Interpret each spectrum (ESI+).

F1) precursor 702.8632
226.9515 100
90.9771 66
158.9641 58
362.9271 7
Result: Unknown. RT 0.6 min.

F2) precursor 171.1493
89.0714 100 C3H9N2O+ (C6H10 lost)
171.1493 85 C9H19N2O+ (precursor)
72.0450 85 C3H6NO+ (C6H13N lost)
83.0861 22 C6H11+ (C3H8N2O lost)
55.0549 8 C4H7+
148.9770 7
141.9704 4
Result: C9H19N2O+; most likely C9H18N2O as [M+H]+. No structure assigned. Estimated probability 0.90. RT 0.6 min.
Chance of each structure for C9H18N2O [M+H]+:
  3-Cyclohexyl-1,1-dimethylurea, CN(C)C(=O)NC1CCCCC1: 0.14
  not listed: 0.86

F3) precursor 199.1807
74.0970 100 C4H12N+
100.0761 33 C5H10NO+ (C6H13N lost)
199.1808 28 C11H23N2O+ (precursor)
72.0450 7 C3H6NO+
83.0861 7 C6H11+
Result: C11H23N2O+; most likely C11H22N2O as [M+H]+. No structure assigned. Estimated probability 0.96. RT 0.6 min.
Chance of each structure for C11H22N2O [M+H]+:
  3-cyclohexyl-1,1-diethylurea, CCN(CC)C(=O)NC1CCCCC1: 0.20
  not listed: 0.80

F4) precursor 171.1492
89.0714 100 C3H9N2O+ (C6H10 lost)
171.1492 91 C9H19N2O+ (precursor)
72.0450 87 C3H6NO+ (C6H13N lost)
83.0862 26 C6H11+ (C3H8N2O lost)
55.0549 9 C4H7+
Result: C9H19N2O+; most likely C9H18N2O as [M+H]+. No structure assigned. Estimated probability 0.90. RT 0.7 min.
Chance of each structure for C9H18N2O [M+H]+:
  3-Cyclohexyl-1,1-dimethylurea, CN(C)C(=O)NC1CCCCC1: 0.14
  not listed: 0.86

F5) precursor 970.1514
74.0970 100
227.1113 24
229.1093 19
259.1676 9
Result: Unassigned. RT 0.7 min.

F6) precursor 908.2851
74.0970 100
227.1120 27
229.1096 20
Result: Unknown. RT 0.8 min.

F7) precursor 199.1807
74.0970 100 C4H12N+
100.0761 33 C5H10NO+ (C6H13N lost)
199.1810 26 C11H23N2O+ (precursor)
83.0862 8 C6H11+
72.0448 6 C3H6NO+
Result: C11H23N2O+; most likely C11H22N2O as [M+H]+. No structure assigned. Estimated probability 0.96. RT 0.8 min.
Chance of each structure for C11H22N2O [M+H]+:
  3-cyclohexyl-1,1-diethylurea, CCN(CC)C(=O)NC1CCCCC1: 0.20
  not listed: 0.80

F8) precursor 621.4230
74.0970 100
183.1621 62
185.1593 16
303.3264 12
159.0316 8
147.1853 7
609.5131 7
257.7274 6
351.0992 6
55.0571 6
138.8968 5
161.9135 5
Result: Unknown. RT 0.8 min.

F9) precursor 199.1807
74.0970 100 C4H12N+
100.0761 34 C5H10NO+ (C6H13N lost)
199.1808 25 C11H23N2O+ (precursor)
83.0862 5 C6H11+
72.0451 5 C3H6NO+
Result: C11H23N2O+; most likely C11H22N2O as [M+H]+. No structure assigned. Likely class: Organic carbonic acids and derivatives. Estimated probability 0.96. RT 0.9 min.
Chance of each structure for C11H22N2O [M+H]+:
  3-cyclohexyl-1,1-diethylurea, CCN(CC)C(=O)NC1CCCCC1: 0.20
  not listed: 0.80

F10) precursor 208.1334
149.0598 100 C9H9O2+ (C3H9N lost)
208.1331 47 C12H18NO2+ (precursor)
107.0495 13 C7H7O+
58.0658 9 C3H8N+
184.9694 9
60.0815 6 C3H10N+
Result: Composition C12H18NO2+; not identified further. Estimated probability 1.00. RT 1.0 min.

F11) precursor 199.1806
74.0970 100 C4H12N+
100.0761 28 C5H10NO+ (C6H13N lost)
199.1805 26 C11H23N2O+ (precursor)
83.0861 7 C6H11+
72.0449 6 C3H6NO+
194.9432 5
Result: C11H23N2O+; most likely C11H22N2O as [M+H]+. No structure assigned. Likely class: Organic carbonic acids and derivatives. Estimated probability 0.96. RT 1.1 min.
Chance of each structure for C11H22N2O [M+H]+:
  3-cyclohexyl-1,1-diethylurea, CCN(CC)C(=O)NC1CCCCC1: 0.20
  not listed: 0.80

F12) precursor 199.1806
74.0970 100 C4H12N+
100.0761 30 C5H10NO+ (C6H13N lost)
199.1805 25 C11H23N2O+ (precursor)
83.0860 7 C6H11+
72.0449 6 C3H6NO+
194.9437 4
Result: C11H23N2O+; most likely C11H22N2O as [M+H]+. No structure assigned. Likely class: Organic carbonic acids and derivatives. Estimated probability 0.96. RT 1.2 min.
Chance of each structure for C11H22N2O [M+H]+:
  3-cyclohexyl-1,1-diethylurea, CCN(CC)C(=O)NC1CCCCC1: 0.20
  not listed: 0.80

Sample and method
MS platform: Q Exactive HF
Run details: method: LC-MS/MS positive mode, Q Exactive HF; run type: blank
Data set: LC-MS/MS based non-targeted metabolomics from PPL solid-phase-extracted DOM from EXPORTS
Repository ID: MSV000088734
